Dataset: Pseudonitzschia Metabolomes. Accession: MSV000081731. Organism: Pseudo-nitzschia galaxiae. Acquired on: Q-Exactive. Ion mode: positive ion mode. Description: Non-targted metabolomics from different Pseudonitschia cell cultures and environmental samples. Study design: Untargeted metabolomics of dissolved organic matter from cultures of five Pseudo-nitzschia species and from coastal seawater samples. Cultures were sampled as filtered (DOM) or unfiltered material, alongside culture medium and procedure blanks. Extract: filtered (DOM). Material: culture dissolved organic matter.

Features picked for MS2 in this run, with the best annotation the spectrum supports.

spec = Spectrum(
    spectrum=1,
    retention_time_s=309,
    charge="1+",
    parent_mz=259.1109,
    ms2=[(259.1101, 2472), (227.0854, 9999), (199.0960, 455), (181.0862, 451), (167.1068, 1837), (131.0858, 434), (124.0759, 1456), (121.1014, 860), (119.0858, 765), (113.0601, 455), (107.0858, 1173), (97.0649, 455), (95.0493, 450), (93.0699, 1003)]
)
Ion C11H19N2O3S+, likely [M+H]+ of C11H18N2O3S; structure open.
Fragment ions: 259.1101 = C11H19N2O3S+ (precursor) | 227.0854 = C10H15N2O2S+ | 181.0862 = C10H13O3+ | 167.1068 = C10H15O2+ | 131.0858 = C10H11+ | 124.0759 = C7H10NO+ | 121.1014 = C9H13+ | 119.0858 = C9H11+ | 113.0601 = C6H9O2+ | 107.0858 = C8H11+ | 97.0649 = C6H9O+ | 95.0493 = C6H7O+ | 93.0699 = C7H9+
Candidates for C11H18N2O3S [M+H]+, with the chance of each: COC(=O)CCCCC1SCC2NC(=O)NC21 18% | other 82%

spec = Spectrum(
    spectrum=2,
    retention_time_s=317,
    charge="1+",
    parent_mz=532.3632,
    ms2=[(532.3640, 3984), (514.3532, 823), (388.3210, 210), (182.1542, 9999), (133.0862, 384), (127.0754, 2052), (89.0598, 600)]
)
Best ion formula, uncertain: C31H50NO6+.
Fragment ions: 532.3640 = C31H50NO6+ (precursor) | 514.3532 = C31H48NO5+ | 182.1542 = C11H20NO+ | 127.0754 = C7H11O2+

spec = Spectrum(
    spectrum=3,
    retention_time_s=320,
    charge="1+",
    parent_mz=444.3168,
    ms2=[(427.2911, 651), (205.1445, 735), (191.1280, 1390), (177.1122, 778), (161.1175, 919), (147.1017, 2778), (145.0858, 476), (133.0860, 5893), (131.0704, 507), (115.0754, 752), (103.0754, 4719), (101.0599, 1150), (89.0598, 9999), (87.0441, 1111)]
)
Ion C20H46NO9+, likely [M+NH4]+ of C20H42O9; structure open.
Fragment ions: 427.2911 = C20H43O9+ | 205.1445 = C10H21O4+ | 191.1280 = C9H19O4+ | 177.1122 = C8H17O4+ | 161.1175 = C8H17O3+ | 147.1017 = C7H15O3+ | 145.0858 = C7H13O3+ | 133.0860 = C6H13O3+ | 131.0704 = C6H11O3+ | 115.0754 = C6H11O2+ | 103.0754 = C5H11O2+ | 101.0599 = C5H9O2+ | 89.0598 = C4H9O2+ | 87.0441 = C4H7O2+

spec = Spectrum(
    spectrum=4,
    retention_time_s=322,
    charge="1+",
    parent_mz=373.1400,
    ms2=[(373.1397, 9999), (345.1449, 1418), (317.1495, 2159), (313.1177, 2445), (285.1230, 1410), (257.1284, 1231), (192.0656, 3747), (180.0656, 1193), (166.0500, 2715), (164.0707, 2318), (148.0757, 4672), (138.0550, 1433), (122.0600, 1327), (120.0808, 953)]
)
Best ion formula, uncertain: C19H21N2O6+.
Fragment ions: 373.1397 = C19H21N2O6+ (precursor) | 345.1449 = C18H21N2O5+ | 317.1495 = C17H21N2O4+ | 313.1177 = C17H17N2O4+ | 285.1230 = C16H17N2O3+ | 257.1284 = C15H17N2O2+ | 192.0656 = C10H10NO3+ | 180.0656 = C9H10NO3+ | 166.0500 = C8H8NO3+ | 164.0707 = C9H10NO2+ | 148.0757 = C9H10NO+ | 138.0550 = C7H8NO2+ | 122.0600 = C7H8NO+ | 120.0808 = C8H10N+

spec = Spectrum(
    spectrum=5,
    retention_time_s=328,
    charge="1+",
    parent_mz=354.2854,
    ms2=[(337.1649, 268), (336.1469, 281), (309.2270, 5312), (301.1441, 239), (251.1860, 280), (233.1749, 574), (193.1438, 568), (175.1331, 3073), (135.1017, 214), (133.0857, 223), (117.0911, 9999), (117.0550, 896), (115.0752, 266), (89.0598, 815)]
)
Ion C17H40NO6+, likely [M+NH4]+ of C17H36O6; structure open.
Fragment ions: 309.2270 = C15H33O6+ | 193.1438 = C9H21O4+ | 175.1331 = C9H19O3+ | 117.0911 = C6H13O2+ | 117.0550 = C5H9O3+ | 89.0598 = C4H9O2+
Candidates for C17H36O6 [M+NH4]+, with the chance of each: CCOCC(C)OCC(C)OCC(C)OCC(C)OCC(C)O 43% | CCOC(C)COC(C)COC(C)COC(C)COC(C)CO 11% | CCOCCCOCCCOCCCOCCCOCCCO (in silico) 3% | other 43%

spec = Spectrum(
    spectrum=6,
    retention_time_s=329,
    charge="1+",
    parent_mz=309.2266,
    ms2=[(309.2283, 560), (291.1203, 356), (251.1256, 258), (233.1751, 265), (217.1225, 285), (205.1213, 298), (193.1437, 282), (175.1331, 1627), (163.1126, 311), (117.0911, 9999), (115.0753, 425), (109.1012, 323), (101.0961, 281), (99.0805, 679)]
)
Ion C15H33O6+, likely [M+H]+ of C15H32O6; structure open.
Fragment ions: 309.2283 = C15H33O6+ (precursor) | 175.1331 = C9H19O3+ | 117.0911 = C6H13O2+ | 115.0753 = C6H11O2+ | 99.0805 = C6H11O+
Candidates for C15H32O6 [M+H]+, with the chance of each: PPG (5), CC(O)COC(C)COC(C)COC(C)COC(C)CO 19% | OCCCOCCCOCCCOCCCOCCCO 10% | CC(O)COCC(C)OC(C)COCC(C)OC(C)CO 8% | CC(O)COC(C)COCC(C)OCC(C)OCC(C)O 5% | CC(O)COCC(C)OCC(C)OCC(C)OCC(C)O (in silico) 3% | other 55%

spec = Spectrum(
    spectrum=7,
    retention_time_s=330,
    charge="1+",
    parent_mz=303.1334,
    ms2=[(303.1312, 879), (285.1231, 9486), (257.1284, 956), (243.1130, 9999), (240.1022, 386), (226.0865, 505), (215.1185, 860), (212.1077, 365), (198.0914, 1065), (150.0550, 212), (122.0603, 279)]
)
Ion C16H19N2O4+, likely [M+H]+ of C16H18N2O4; structure open.
Fragment ions: 303.1312 = C16H19N2O4+ (precursor) | 285.1231 = C16H17N2O3+ | 257.1284 = C15H17N2O2+ | 243.1130 = C14H15N2O2+ | 226.0865 = C14H12NO2+ | 215.1185 = C13H15N2O+ | 198.0914 = C13H12NO+
Candidates for C16H18N2O4 [M+H]+, with the chance of each: C=CC1=C(C)C(=CC2=C(C)C(CCC(=O)O)C(=O)N2)NC1=O 38% | C=CC1=C(C)C(=O)NC1=CC1=C(C)C(CCC(=O)O)C(=O)N1 35% | other 27%

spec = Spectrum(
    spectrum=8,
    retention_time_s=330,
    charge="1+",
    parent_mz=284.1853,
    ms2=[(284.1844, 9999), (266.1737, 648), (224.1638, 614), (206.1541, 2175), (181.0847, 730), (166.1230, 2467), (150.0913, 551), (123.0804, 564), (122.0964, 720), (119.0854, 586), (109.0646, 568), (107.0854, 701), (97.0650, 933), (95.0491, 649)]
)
Best ion formula, uncertain: C15H26NO4+. This ion alone may not settle the call.
Fragment ions: 284.1844 = C15H26NO4+ (precursor) | 224.1638 = C13H22NO2+ | 206.1541 = C13H20NO+ | 166.1230 = C10H16NO+ | 150.0913 = C9H12NO+ | 123.0804 = C8H11O+ | 119.0854 = C9H11+ | 109.0646 = C7H9O+ | 107.0854 = C8H11+ | 97.0650 = C6H9O+ | 95.0491 = C6H7O+

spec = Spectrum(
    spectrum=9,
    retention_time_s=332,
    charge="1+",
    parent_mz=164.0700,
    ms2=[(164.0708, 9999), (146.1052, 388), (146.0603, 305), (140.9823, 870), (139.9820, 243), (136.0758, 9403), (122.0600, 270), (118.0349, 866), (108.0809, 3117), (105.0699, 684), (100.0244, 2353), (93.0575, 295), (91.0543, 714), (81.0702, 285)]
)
The ion is C9H10NO2+.
Fragment ions: 164.0708 = C9H10NO2+ (precursor) | 136.0758 = C8H10NO+ | 108.0809 = C7H10N+ | 105.0699 = C8H9+ | 91.0543 = C7H7+

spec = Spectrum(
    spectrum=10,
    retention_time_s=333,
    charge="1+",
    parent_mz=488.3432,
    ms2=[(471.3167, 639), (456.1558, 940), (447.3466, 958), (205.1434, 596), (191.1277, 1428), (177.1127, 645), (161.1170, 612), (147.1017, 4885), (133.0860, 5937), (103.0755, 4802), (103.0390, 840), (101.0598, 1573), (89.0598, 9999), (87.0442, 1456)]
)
Ion C22H50NO10+, likely [M+NH4]+ of C22H46O10; structure open.
Fragment ions: 471.3167 = C22H47O10+ | 205.1434 = C10H21O4+ | 191.1277 = C9H19O4+ | 177.1127 = C8H17O4+ | 161.1170 = C8H17O3+ | 147.1017 = C7H15O3+ | 133.0860 = C6H13O3+ | 103.0755 = C5H11O2+ | 103.0390 = C4H7O3+ | 101.0598 = C5H9O2+ | 89.0598 = C4H9O2+ | 87.0442 = C4H7O2+
Candidates for C22H46O10 [M+NH4]+, with the chance of each: CCCOCCOCCOCCOCCOCCOCCOCCOCCOCCOC 28% | COCCOCCOCCOCCOCCOCCOCCOCCOCCOC(C)C 11% | other 61%

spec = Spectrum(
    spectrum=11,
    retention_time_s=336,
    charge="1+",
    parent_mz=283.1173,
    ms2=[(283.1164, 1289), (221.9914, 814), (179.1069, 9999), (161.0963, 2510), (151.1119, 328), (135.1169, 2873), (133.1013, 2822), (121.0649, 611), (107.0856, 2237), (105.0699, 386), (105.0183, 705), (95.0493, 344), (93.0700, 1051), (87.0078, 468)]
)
Ion C14H19O6+, likely [M+H]+ of C14H18O6; structure open.
Fragment ions: 283.1164 = C14H19O6+ (precursor) | 179.1069 = C11H15O2+ | 161.0963 = C11H13O+ | 135.1169 = C10H15+ | 133.1013 = C10H13+ | 121.0649 = C8H9O+ | 107.0856 = C8H11+ | 105.0183 = C3H5O4+ | 93.0700 = C7H9+ | 87.0078 = C3H3O3+

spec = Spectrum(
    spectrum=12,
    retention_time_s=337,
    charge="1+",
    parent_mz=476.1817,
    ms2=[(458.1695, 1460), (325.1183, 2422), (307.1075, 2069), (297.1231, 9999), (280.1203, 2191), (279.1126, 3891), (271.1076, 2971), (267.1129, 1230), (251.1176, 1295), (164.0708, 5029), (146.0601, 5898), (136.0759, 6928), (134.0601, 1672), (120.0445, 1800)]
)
The ion is C26H26N3O6+.
Fragment ions: 325.1183 = C18H17N2O4+ | 307.1075 = C18H15N2O3+ | 297.1231 = C17H17N2O3+ | 280.1203 = C17H16N2O2+• | 279.1126 = C17H15N2O2+ | 271.1076 = C15H15N2O3+ | 267.1129 = C16H15N2O2+ | 251.1176 = C16H15N2O+ | 164.0708 = C9H10NO2+ | 146.0601 = C9H8NO+ | 136.0759 = C8H10NO+ | 134.0601 = C8H8NO+ | 120.0445 = C7H6NO+

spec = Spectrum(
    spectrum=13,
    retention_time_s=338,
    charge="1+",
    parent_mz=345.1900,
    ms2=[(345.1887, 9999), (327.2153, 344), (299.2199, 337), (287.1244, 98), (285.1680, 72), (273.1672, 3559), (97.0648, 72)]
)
Ion C15H30NaO7+, likely [M+Na]+ of C15H30O7; structure open.
Fragment ions: 345.1887 = C15H30NaO7+ (precursor) | 273.1672 = C12H26NaO5+
Candidates for C15H30O7 [M+Na]+, with the chance of each: CCCCOCCOCCOCCOCCOCCC(=O)O 46% | CC(O)COC(C)COC(C)COC(C)COCCC(=O)O 4% | other 50%

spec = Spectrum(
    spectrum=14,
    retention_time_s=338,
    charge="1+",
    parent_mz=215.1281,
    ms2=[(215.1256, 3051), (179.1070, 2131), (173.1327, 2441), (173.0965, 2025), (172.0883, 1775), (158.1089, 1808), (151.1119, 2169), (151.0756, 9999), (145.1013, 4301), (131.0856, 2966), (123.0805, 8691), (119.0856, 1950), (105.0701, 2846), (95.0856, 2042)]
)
The ion is C11H19O4+.
Fragment ions: 215.1256 = C11H19O4+ (precursor) | 179.1070 = C11H15O2+ | 151.1119 = C10H15O+ | 151.0756 = C9H11O2+ | 131.0856 = C10H11+ | 123.0805 = C8H11O+ | 119.0856 = C9H11+ | 105.0701 = C8H9+ | 95.0856 = C7H11+

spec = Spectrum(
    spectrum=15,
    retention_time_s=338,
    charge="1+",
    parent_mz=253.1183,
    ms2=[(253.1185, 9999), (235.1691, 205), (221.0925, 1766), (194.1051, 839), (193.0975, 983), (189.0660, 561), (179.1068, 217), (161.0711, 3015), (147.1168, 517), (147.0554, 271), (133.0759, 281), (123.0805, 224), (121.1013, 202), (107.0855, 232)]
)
Ion C12H17N2O4+, likely [M+H]+ of C12H16N2O4; structure open.
Fragment ions: 253.1185 = C12H17N2O4+ (precursor) | 221.0925 = C11H13N2O3+ | 194.1051 = C10H14N2O2+• | 193.0975 = C10H13N2O2+ | 189.0660 = C10H9N2O2+ | 179.1068 = C11H15O2+ | 161.0711 = C9H9N2O+ | 147.1168 = C11H15+ | 147.0554 = C8H7N2O+ | 133.0759 = C8H9N2+ | 123.0805 = C8H11O+ | 121.1013 = C9H13+ | 107.0855 = C8H11+
Candidates for C12H16N2O4 [M+H]+, with the chance of each: methyl 3-[5-(3-methoxy-3-oxopropyl)pyrazin-2-yl]propanoate, COC(=O)CCc1cnc(CCC(=O)OC)cn1 11% | other 89%

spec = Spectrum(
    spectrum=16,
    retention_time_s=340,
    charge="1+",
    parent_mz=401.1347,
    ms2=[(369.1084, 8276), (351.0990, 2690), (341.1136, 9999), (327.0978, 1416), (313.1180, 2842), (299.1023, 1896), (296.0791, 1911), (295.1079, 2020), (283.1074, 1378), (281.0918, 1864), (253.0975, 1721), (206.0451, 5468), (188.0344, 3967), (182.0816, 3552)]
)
Ion C20H21N2O7+, likely [M+H]+ of C20H20N2O7; structure open.
Fragment ions: 369.1084 = C19H17N2O6+ | 351.0990 = C19H15N2O5+ | 341.1136 = C18H17N2O5+ | 327.0978 = C17H15N2O5+ | 313.1180 = C17H17N2O4+ | 299.1023 = C16H15N2O4+ | 296.0791 = C16H12N2O4+• | 295.1079 = C17H15N2O3+ | 283.1074 = C16H15N2O3+ | 281.0918 = C16H13N2O3+ | 253.0975 = C15H13N2O2+ | 206.0451 = C10H8NO4+ | 188.0344 = C10H6NO3+ | 182.0816 = C9H12NO3+

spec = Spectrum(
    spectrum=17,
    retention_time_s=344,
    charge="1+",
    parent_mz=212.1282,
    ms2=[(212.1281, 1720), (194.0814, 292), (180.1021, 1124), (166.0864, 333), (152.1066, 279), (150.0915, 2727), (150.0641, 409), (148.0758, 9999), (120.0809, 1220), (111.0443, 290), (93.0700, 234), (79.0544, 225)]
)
Ion C11H18NO3+, likely [M+H]+ of C11H17NO3; structure open.
Fragment ions: 212.1281 = C11H18NO3+ (precursor) | 180.1021 = C10H14NO2+ | 150.0915 = C9H12NO+ | 148.0758 = C9H10NO+ | 120.0809 = C8H10N+

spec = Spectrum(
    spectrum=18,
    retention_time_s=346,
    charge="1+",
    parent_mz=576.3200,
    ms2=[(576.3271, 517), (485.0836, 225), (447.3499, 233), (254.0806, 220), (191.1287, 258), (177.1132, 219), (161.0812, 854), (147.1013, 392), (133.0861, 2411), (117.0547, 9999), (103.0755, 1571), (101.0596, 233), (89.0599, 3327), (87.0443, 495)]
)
Ion C24H50NO14+, likely [M+NH4]+ of C24H46O14; structure open.
Fragment ions: 576.3271 = C24H50NO14+ (precursor) | 161.0812 = C7H13O4+ | 133.0861 = C6H13O3+ | 117.0547 = C5H9O3+ | 103.0755 = C5H11O2+ | 89.0599 = C4H9O2+ | 87.0443 = C4H7O2+
Candidates for C24H46O14 [M+NH4]+, with the chance of each: O=C(O)CCOCCOCCOCCOCCOCCOCCOCCOCCOCCOCCC(=O)O 24% | COC(=O)COCCOCCOCCOCCOCCOCCOCCOCCOCCOCC(=O)OC 22% | other 54%

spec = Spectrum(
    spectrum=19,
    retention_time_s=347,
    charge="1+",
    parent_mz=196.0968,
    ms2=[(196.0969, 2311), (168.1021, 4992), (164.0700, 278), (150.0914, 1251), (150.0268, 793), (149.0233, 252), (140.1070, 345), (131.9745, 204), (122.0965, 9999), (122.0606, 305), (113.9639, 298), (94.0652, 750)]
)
Ion C10H14NO3+, likely [M+H]+ of C10H13NO3; structure open.
Fragment ions: 196.0969 = C10H14NO3+ (precursor) | 168.1021 = C9H14NO2+ | 150.0914 = C9H12NO+ | 122.0965 = C8H12N+ | 94.0652 = C6H8N+

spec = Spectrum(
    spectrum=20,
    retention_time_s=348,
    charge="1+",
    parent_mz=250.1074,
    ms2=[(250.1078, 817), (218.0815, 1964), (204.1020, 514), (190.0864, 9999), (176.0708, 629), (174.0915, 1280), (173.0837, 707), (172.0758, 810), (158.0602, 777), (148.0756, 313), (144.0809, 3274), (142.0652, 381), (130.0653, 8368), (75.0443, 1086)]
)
Ion C13H16NO4+, likely [M+H]+ of C13H15NO4; structure open.
Fragment ions: 250.1078 = C13H16NO4+ (precursor) | 218.0815 = C12H12NO3+ | 204.1020 = C12H14NO2+ | 190.0864 = C11H12NO2+ | 176.0708 = C10H10NO2+ | 174.0915 = C11H12NO+ | 172.0758 = C11H10NO+ | 158.0602 = C10H8NO+ | 144.0809 = C10H10N+ | 130.0653 = C9H8N+ | 75.0443 = C3H7O2+

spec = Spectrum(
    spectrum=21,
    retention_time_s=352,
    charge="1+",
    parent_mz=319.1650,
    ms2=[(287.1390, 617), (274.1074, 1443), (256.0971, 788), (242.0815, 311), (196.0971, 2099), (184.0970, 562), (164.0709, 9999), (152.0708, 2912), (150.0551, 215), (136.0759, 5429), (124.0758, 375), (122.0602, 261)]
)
Ion C17H23N2O4+, likely [M+H]+ of C17H22N2O4; structure open.
Fragment ions: 287.1390 = C16H19N2O3+ | 274.1074 = C15H16NO4+ | 256.0971 = C15H14NO3+ | 196.0971 = C10H14NO3+ | 184.0970 = C9H14NO3+ | 164.0709 = C9H10NO2+ | 152.0708 = C8H10NO2+ | 136.0759 = C8H10NO+

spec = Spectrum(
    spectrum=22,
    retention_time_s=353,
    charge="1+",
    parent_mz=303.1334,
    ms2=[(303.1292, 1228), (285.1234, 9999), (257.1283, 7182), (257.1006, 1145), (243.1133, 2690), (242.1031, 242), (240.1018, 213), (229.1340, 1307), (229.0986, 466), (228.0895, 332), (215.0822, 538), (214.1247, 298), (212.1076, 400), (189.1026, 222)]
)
The ion is C16H19N2O4+.
Fragment ions: 285.1234 = C16H17N2O3+ | 257.1283 = C15H17N2O2+ | 243.1133 = C14H15N2O2+ | 229.1340 = C14H17N2O+ | 215.0822 = C12H11N2O2+ | 212.1076 = C14H14NO+

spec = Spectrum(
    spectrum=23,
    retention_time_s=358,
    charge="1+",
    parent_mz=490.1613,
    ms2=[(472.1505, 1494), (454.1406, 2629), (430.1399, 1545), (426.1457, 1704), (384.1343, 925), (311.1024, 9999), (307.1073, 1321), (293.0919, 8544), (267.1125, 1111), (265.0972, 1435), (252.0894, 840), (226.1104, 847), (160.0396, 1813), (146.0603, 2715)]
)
Ion C26H24N3O7+, likely [M+H]+ of C26H23N3O7; structure open. Class: Benzene and substituted derivatives.
Fragment ions: 472.1505 = C26H22N3O6+ | 454.1406 = C26H20N3O5+ | 430.1399 = C24H20N3O5+ | 426.1457 = C25H20N3O4+ | 384.1343 = C23H18N3O3+ | 311.1024 = C17H15N2O4+ | 307.1073 = C18H15N2O3+ | 293.0919 = C17H13N2O3+ | 267.1125 = C16H15N2O2+ | 265.0972 = C16H13N2O2+ | 160.0396 = C9H6NO2+ | 146.0603 = C9H8NO+

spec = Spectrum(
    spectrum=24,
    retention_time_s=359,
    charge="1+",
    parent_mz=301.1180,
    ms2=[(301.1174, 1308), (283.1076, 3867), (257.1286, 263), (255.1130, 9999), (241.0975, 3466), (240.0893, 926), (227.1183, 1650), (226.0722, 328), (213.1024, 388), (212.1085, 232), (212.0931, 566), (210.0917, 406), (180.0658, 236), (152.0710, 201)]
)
The ion is C16H17N2O4+.
Fragment ions: 301.1174 = C16H17N2O4+ (precursor) | 283.1076 = C16H15N2O3+ | 255.1130 = C15H15N2O2+ | 241.0975 = C14H13N2O2+ | 227.1183 = C14H15N2O+ | 210.0917 = C14H12NO+

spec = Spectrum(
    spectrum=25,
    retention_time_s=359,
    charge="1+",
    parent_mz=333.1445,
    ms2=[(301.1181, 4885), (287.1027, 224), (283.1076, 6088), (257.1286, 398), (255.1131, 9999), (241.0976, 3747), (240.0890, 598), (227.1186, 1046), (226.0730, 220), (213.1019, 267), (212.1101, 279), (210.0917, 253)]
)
Ion C17H21N2O5+, likely [M+H]+ of C17H20N2O5; structure open.
Fragment ions: 301.1181 = C16H17N2O4+ | 283.1076 = C16H15N2O3+ | 255.1131 = C15H15N2O2+ | 241.0976 = C14H13N2O2+ | 227.1186 = C14H15N2O+

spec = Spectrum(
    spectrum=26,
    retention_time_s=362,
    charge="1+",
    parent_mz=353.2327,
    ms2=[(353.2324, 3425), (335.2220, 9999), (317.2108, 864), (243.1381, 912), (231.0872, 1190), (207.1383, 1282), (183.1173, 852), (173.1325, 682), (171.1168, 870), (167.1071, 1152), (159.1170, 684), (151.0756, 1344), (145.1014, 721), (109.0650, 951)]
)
The ion is C20H33O5+.
Fragment ions: 353.2324 = C20H33O5+ (precursor) | 335.2220 = C20H31O4+ | 317.2108 = C20H29O3+ | 207.1383 = C13H19O2+ | 183.1173 = C14H15+ | 173.1325 = C13H17+ | 171.1168 = C13H15+ | 167.1071 = C10H15O2+ | 159.1170 = C12H15+ | 151.0756 = C9H11O2+ | 145.1014 = C11H13+ | 109.0650 = C7H9O+

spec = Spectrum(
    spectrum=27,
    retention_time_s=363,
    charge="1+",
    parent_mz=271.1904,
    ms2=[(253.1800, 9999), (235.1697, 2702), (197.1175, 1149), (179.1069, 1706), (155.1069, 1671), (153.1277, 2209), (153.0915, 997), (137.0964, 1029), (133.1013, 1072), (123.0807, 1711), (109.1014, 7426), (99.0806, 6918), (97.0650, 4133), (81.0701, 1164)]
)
Ion C15H27O4+, likely [M+H]+ of C15H26O4; structure open.
Fragment ions: 253.1800 = C15H25O3+ | 235.1697 = C15H23O2+ | 197.1175 = C11H17O3+ | 155.1069 = C9H15O2+ | 153.1277 = C10H17O+ | 153.0915 = C9H13O2+ | 137.0964 = C9H13O+ | 133.1013 = C10H13+ | 123.0807 = C8H11O+ | 109.1014 = C8H13+ | 99.0806 = C6H11O+ | 97.0650 = C6H9O+ | 81.0701 = C6H9+

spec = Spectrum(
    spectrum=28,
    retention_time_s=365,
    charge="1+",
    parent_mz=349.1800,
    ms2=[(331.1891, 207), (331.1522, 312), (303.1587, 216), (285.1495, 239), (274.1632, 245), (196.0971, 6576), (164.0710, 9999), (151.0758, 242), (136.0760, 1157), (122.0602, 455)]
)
Unassigned.

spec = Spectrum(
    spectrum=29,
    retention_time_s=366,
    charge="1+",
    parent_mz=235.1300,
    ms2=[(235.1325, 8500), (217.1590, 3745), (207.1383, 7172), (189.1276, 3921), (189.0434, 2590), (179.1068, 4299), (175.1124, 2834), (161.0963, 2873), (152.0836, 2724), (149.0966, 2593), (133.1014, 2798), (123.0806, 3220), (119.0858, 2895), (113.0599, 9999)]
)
The ion is C14H19O3+.
Fragment ions: 235.1325 = C14H19O3+ (precursor) | 207.1383 = C13H19O2+ | 189.1276 = C13H17O+ | 179.1068 = C11H15O2+ | 175.1124 = C12H15O+ | 161.0963 = C11H13O+ | 152.0836 = C9H12O2+• | 149.0966 = C10H13O+ | 133.1014 = C10H13+ | 123.0806 = C8H11O+ | 119.0858 = C9H11+ | 113.0599 = C6H9O2+

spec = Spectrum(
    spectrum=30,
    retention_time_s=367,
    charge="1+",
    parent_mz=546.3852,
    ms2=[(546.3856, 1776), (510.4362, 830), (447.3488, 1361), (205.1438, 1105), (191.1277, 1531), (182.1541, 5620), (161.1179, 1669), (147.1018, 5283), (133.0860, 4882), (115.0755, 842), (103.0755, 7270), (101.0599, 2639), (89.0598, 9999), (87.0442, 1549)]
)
The ion is C25H56NO11+.
Fragment ions: 546.3856 = C25H56NO11+ (precursor) | 205.1438 = C10H21O4+ | 191.1277 = C9H19O4+ | 182.1541 = C11H20NO+ | 161.1179 = C8H17O3+ | 147.1018 = C7H15O3+ | 133.0860 = C6H13O3+ | 115.0755 = C6H11O2+ | 103.0755 = C5H11O2+ | 101.0599 = C5H9O2+ | 89.0598 = C4H9O2+ | 87.0442 = C4H7O2+

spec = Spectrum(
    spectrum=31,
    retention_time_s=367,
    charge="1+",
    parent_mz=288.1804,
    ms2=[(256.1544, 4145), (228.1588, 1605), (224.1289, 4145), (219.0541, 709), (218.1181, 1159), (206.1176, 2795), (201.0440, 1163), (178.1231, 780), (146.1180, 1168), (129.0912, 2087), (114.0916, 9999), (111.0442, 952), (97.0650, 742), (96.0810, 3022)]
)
Ion C14H26NO5+, likely [M+H]+ of C14H25NO5; structure open. Class: Fatty Acyls.
Fragment ions: 256.1544 = C13H22NO4+ | 228.1588 = C12H22NO3+ | 224.1289 = C12H18NO3+ | 218.1181 = C13H16NO2+ | 206.1176 = C12H16NO2+ | 178.1231 = C11H16NO+ | 146.1180 = C7H16NO2+ | 129.0912 = C7H13O2+ | 114.0916 = C6H12NO+ | 111.0442 = C6H7O2+ | 97.0650 = C6H9O+ | 96.0810 = C6H10N+
Candidates for C14H25NO5 [M+H]+, with the chance of each: COC(=O)CCCCCNC(=O)CCCCCC(=O)O (in silico) 10% | COC(=O)CCCCCNC(=O)CCCCC(=O)OC (in silico) 5% | other 85%

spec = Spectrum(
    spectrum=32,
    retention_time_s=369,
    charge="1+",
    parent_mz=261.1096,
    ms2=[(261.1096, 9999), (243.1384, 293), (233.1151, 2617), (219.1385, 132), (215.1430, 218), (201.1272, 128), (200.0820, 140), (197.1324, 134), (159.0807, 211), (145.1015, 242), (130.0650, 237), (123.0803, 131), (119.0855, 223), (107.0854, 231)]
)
The ion is C13H18NaO4+. Possibly formed in the source.
Fragment ions: 261.1096 = C13H18NaO4+ (precursor) | 233.1151 = C12H18NaO3+ | 159.0807 = C11H11O+ | 145.1015 = C11H13+ | 123.0803 = C8H11O+ | 119.0855 = C9H11+ | 107.0854 = C8H11+

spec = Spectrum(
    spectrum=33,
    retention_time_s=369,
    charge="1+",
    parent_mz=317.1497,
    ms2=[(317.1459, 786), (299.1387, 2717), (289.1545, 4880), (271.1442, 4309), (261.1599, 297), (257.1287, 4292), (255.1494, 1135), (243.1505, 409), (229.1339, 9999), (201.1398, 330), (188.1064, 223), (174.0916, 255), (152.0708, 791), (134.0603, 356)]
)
Ion C17H21N2O4+, likely [M+H]+ of C17H20N2O4; structure open.
Fragment ions: 299.1387 = C17H19N2O3+ | 289.1545 = C16H21N2O3+ | 271.1442 = C16H19N2O2+ | 257.1287 = C15H17N2O2+ | 255.1494 = C16H19N2O+ | 243.1505 = C15H19N2O+ | 229.1339 = C14H17N2O+ | 152.0708 = C8H10NO2+
Candidates for C17H20N2O4 [M+H]+, with the chance of each: CCC1=C(C)C(=O)NC1=Cc1[nH]c(C=O)c(CCC(=O)O)c1C (in silico) 11% | CCC1=C(C)C(=Cc2[nH]c(C=O)c(CCC(=O)O)c2C)NC1=O (in silico) 5% | other 84%
